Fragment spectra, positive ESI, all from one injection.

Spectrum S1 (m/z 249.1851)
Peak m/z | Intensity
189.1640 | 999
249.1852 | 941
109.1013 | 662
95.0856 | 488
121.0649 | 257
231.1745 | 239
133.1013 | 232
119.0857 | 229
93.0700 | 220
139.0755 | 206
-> Composition C16H25O2+; not identified further. Estimated probability 1.00. RT = 4.3 min

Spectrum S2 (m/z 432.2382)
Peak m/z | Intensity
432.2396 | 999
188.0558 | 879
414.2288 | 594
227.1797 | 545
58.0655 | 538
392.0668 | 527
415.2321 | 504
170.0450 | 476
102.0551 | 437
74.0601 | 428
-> Fragment formulas: 414.2288 C24H32NO5+, 227.1797 C17H23+, 188.0558 C7H10NO5+, 170.0450 C7H8NO4+, 102.0551 C4H8NO2+, 58.0655 C3H8N+. C24H34NO6+; most likely C24H33NO6 as [M+H]+. No structure assigned. Estimated probability 0.91. RT = 4.3 min

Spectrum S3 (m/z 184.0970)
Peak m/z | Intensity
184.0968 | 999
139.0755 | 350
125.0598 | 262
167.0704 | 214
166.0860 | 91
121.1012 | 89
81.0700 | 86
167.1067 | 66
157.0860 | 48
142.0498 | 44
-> Composition C9H14NO3+; not identified further. Estimated probability 1.00. RT = 4.3 min

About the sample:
Source: Alternaria
Mass spectrometer: Q Exactive
Preparation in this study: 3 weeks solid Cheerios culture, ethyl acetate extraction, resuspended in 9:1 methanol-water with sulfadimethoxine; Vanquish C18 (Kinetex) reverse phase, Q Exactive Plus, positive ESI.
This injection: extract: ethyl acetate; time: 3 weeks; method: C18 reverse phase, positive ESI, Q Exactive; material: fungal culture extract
Study: Chemical and Genetic Fungal Diversity
Keywords: LCMS, ALTERNARIA
